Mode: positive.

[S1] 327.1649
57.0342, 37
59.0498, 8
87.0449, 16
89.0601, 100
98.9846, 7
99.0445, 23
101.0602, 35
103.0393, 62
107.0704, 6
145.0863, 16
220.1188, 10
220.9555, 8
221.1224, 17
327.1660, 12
C13H27O9+; most likely C13H26O9 as [M+H]+. No structure assigned. (p = 0.97). Elutes at 2.0 min.
Fragment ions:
327.1660: precursor
145.0863: C7H13O3+
107.0704: C4H11O3+
103.0393: C4H7O3+
101.0602: C5H9O2+
99.0445: C5H7O2+
89.0601: C4H9O2+
87.0449: C4H7O2+
59.0498: C3H7O+
57.0342: C3H5O+

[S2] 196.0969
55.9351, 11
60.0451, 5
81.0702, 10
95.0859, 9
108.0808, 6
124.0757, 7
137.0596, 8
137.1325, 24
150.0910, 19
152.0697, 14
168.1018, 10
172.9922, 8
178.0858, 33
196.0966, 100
Composition C10H14NO3+; not identified further. (p = 1.00). Elutes at 2.1 min.
Fragment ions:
196.0966: precursor
178.0858: C10H12NO2+ loss of H2O
168.1018: C9H14NO2+ loss of CO
150.0910: C9H12NO+ loss of CH2O2
137.0596: C8H9O2+ loss of C2H5NO
124.0757: C7H10NO+ loss of C3H4O2
108.0808: C7H10N+ loss of C3H4O3
95.0859: C7H11+
81.0702: C6H9+
60.0451: C2H6NO+

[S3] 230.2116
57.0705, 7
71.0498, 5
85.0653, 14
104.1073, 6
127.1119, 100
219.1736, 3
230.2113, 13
Composition C13H28NO2+; not identified further. (p = 1.00). Elutes at 2.1 min.
Fragment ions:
230.2113: precursor
127.1119: C8H15O+
104.1073: C5H14NO+
85.0653: C5H9O+
71.0498: C4H7O+
57.0705: C4H9+

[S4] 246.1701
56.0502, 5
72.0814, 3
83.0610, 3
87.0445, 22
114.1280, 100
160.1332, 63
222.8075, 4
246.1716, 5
Composition C12H24NO4+; not identified further. Class: Carboxylic acids and derivatives. (p = 1.00). Elutes at 2.1 min.
Fragment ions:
246.1716: precursor
160.1332: C8H18NO2+ loss of C4H6O2
114.1280: C7H16N+
87.0445: C4H7O2+
56.0502: C3H6N+

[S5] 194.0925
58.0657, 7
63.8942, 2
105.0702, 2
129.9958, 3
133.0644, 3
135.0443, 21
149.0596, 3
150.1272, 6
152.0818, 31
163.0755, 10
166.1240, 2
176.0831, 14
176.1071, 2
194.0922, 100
Composition C9H12N3O2+; not identified further. (p = 0.97). Elutes at 2.1 min.
Fragment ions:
194.0922: precursor
152.0818: C7H10N3O+ loss of C2H2O
135.0443: C8H7O2+ loss of CH5N3
105.0702: C8H9+ loss of CH3N3O2
58.0657: C3H8N+
Ranked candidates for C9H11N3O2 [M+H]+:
18% CC(=O)Nc1cccc(NC(C)=O)n1
82% other

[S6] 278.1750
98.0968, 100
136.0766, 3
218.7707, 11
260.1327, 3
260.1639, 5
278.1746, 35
C16H24NO3+; most likely C16H23NO3 as [M+H]+. No structure assigned. (p = 0.94). Elutes at 2.2 min.
Fragment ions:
278.1746: precursor
260.1639: C16H22NO2+ loss of H2O
98.0968: C6H12N+

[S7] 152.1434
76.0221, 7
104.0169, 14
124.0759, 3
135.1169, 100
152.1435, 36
Composition C10H18N+; not identified further. (p = 1.00). Elutes at 2.2 min.
Fragment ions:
152.1435: precursor
135.1169: C10H15+ loss of NH3

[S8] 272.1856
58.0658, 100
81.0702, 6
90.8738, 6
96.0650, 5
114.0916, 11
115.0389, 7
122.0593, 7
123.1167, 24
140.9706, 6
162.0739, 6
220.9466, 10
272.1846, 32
C14H26NO4+; most likely C14H25NO4 as [M+H]+. No structure assigned. Class: Fatty Acyls. (p = 0.93). Elutes at 2.2 min.
Fragment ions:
272.1846: precursor
123.1167: C9H15+
122.0593: C7H8NO+
115.0389: C5H7O3+
114.0916: C6H12NO+
81.0702: C6H9+
58.0658: C3H8N+
Ranked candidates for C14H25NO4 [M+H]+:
25% COC(=O)CCC(=O)OC1CC(C)(C)NC(C)(C)C1
23% CC1(C)CC(OC(=O)CCCC(=O)O)CC(C)(C)N1
4% CC(CC(=O)OC1CC(C)(C)NC(C)(C)C1)C(=O)O
48% other

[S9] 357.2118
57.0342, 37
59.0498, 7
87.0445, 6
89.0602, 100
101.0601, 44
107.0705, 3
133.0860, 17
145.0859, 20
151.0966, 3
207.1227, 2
C15H33O9+; most likely C15H32O9 as [M+H]+. No structure assigned. Class: Glycerolipids. (p = 0.99). Elutes at 2.2 min.
Fragment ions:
145.0859: C7H13O3+
133.0860: C6H13O3+
101.0601: C5H9O2+
89.0602: C4H9O2+
87.0445: C4H7O2+
59.0498: C3H7O+
57.0342: C3H5O+
Ranked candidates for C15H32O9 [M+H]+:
16% 1,3-bis[2-[2-(2-hydroxyethoxy)ethoxy]ethoxy]propan-2-ol, OCCOCCOCCOCC(O)COCCOCCOCCO
84% other

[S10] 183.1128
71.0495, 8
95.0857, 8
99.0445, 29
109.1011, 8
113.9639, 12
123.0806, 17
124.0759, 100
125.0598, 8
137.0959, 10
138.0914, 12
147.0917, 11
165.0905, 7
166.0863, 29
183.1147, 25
C9H15N2O2+; most likely C9H14N2O2 as [M+H]+. No structure assigned. (p = 0.79). Elutes at 2.3 min.
Fragment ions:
183.1147: precursor
166.0863: C9H12NO2+ loss of NH3
147.0917: C9H11N2+ loss of 2 H2O
138.0914: C8H12NO+ loss of CH3NO
125.0598: C7H9O2+ loss of C2H6N2
124.0759: C7H10NO+ loss of C2H5NO
123.0806: C8H11O+ loss of CH4N2O
109.1011: C8H13+ loss of CH2N2O2
99.0445: C5H7O2+ loss of C4H8N2
95.0857: C7H11+ loss of C2H4N2O2
71.0495: C4H7O+

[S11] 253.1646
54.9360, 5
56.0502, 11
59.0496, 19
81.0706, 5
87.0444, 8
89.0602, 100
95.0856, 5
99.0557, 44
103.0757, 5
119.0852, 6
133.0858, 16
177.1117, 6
C11H25O6+; most likely C11H24O6 as [M+H]+. No structure assigned. Class: Organooxygen compounds. (p = 0.96). Elutes at 2.3 min.
Fragment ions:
177.1117: C8H17O4+ loss of C3H8O2
133.0858: C6H13O3+
119.0852: C9H11+
103.0757: C5H11O2+
95.0856: C7H11+
89.0602: C4H9O2+
87.0444: C4H7O2+
81.0706: C6H9+
59.0496: C3H7O+
Ranked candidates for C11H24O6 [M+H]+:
6% 2,5,8,11,14-Pentaoxahexadecan-16-ol, COCCOCCOCCOCCOCCO
4% OCCCOCCOCCOCCOCCO (in silico)
90% other

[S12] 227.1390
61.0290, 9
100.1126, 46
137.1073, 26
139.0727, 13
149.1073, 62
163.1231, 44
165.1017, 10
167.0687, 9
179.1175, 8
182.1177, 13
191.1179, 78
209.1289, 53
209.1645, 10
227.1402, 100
C11H19N2O3+; most likely C11H18N2O3 as [M+H]+. No structure assigned. Class: Diazines. (p = 0.95). Elutes at 2.3 min.
Fragment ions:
227.1402: precursor
209.1289: C11H17N2O2+ loss of H2O
191.1179: C11H15N2O+ loss of 2 H2O
182.1177: C10H16NO2+ loss of CH3NO
179.1175: C10H15N2O+ loss of CH4O2
165.1017: C9H13N2O+ loss of C2H6O2
163.1231: C10H15N2+ loss of CH2O2 + H2O
149.1073: C9H13N2+ loss of C2H6O3
137.1073: C8H13N2+ loss of C3H6O3
100.1126: C6H14N+
61.0290: C2H5O2+

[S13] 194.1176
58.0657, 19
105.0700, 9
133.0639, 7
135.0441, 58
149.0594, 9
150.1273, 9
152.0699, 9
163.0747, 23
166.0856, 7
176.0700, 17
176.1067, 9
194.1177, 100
3,4-Methylenedioxy-N-methylamphetamine (MDMA), CNC(C)Cc1ccc2c(c1)OCO2; C11H15NO2, [M+H]+. No standard was run. Class: Benzodioxoles. (p = 0.97). Elutes at 2.3 min.
Fragment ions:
194.1177: precursor
176.1067: C11H14NO+ loss of H2O
166.0856: C9H12NO2+ loss of C2H4
163.0747: C10H11O2+ loss of CH5N
152.0699: C8H10NO2+ loss of C3H6
150.1273: C10H16N+ loss of CO2
149.0594: C9H9O2+ loss of C2H7N
135.0441: C8H7O2+ methylenedioxybenzyl or methoxybenzoyl
105.0700: C8H9+ loss of C3H7NO2
58.0657: C3H8N+
Ranked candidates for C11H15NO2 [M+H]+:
97% 3,4-Methylenedioxy-N-methylamphetamine (MDMA), CNC(C)Cc1ccc2c(c1)OCO2
3% other

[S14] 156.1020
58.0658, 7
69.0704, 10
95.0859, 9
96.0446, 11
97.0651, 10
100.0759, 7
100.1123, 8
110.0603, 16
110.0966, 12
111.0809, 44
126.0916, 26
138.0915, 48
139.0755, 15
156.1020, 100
Composition C8H14NO2+; not identified further. (p = 1.00). Elutes at 2.3 min.
Fragment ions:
156.1020: precursor
139.0755: C8H11O2+ loss of NH3
138.0915: C8H12NO+ loss of H2O
126.0916: C7H12NO+ loss of CH2O
111.0809: C7H11O+ loss of CH3NO
110.0966: C7H12N+ loss of CH2O2
110.0603: C6H8NO+ loss of C2H6O
100.1123: C6H14N+ loss of C2O2
100.0759: C5H10NO+ loss of C3H4O
97.0651: C6H9O+ loss of C2H5NO
96.0446: C5H6NO+ loss of C3H8O
95.0859: C7H11+ loss of CH3NO2
69.0704: C5H9+ loss of C3H5NO2
58.0658: C3H8N+ loss of C5H6O2

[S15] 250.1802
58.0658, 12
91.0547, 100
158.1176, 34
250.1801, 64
C15H24NO2+; most likely C15H24NO2 as [M]+. No structure assigned. Class: Benzene and substituted derivatives. (p = 0.91). Elutes at 2.3 min.
Fragment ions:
250.1801: precursor
158.1176: C8H16NO2+ loss of C7H8
91.0547: C7H7+
58.0658: C3H8N+
Ranked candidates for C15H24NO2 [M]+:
23% C[N+](C)(CCCCCC(=O)O)Cc1ccccc1 (in silico)
77% other

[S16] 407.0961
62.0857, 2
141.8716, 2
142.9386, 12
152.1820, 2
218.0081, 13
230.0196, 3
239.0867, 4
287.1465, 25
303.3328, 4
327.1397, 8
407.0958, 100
Not annotated. Elutes at 2.3 min.

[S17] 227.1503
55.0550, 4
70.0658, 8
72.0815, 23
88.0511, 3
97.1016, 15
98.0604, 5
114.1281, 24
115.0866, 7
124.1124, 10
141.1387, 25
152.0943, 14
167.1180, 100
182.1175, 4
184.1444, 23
C10H19N4O2+; most likely C10H18N4O2 as [M+H]+. No structure assigned. (p = 0.95). Elutes at 2.3 min.
Fragment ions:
184.1444: C9H18N3O+ loss of HNCO
167.1180: C9H15N2O+ loss of CH4N2O
152.0943: C8H12N2O+•
141.1387: C8H17N2+ loss of C2H2N2O2
124.1124: C8H14N+
115.0866: C5H11N2O+
114.1281: C7H16N+
98.0604: C5H8NO+
97.1016: C7H13+
72.0815: C4H10N+
70.0658: C4H8N+
55.0550: C4H7+

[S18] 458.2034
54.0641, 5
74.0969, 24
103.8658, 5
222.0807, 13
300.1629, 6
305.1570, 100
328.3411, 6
Unassigned. Elutes at 2.4 min.

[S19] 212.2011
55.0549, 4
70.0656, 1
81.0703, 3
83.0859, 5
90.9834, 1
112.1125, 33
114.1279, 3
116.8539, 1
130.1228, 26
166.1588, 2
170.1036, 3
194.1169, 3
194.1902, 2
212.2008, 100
Composition C13H26NO+; not identified further. (p = 1.00). Elutes at 2.4 min.
Fragment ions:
212.2008: precursor
194.1902: C13H24N+ loss of H2O
166.1588: C11H20N+ loss of C2H6O
130.1228: C7H16NO+ loss of C6H10
114.1279: C7H16N+ loss of C6H10O
112.1125: C7H14N+
83.0859: C6H11+
81.0703: C6H9+
70.0656: C4H8N+
55.0549: C4H7+

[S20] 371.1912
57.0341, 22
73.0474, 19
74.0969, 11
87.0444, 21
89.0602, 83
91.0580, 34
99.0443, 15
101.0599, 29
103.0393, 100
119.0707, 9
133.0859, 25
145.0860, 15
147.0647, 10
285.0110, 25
C15H31O10+; most likely C15H30O10 as [M+H]+. No structure assigned. (p = 0.98). Elutes at 2.4 min.
Fragment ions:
147.0647: C6H11O4+
145.0860: C7H13O3+
133.0859: C6H13O3+
119.0707: C5H11O3+
103.0393: C4H7O3+
101.0599: C5H9O2+
99.0443: C5H7O2+
89.0602: C4H9O2+
87.0444: C4H7O2+
57.0341: C3H5O+

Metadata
Source given for the study: environmental samples
Mass spectrometer: Q Exactive HF
Preparation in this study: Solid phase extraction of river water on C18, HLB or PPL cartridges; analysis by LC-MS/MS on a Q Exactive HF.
Sample: extract: PPL solid phase extraction; material: river water dissolved organic matter
Dataset: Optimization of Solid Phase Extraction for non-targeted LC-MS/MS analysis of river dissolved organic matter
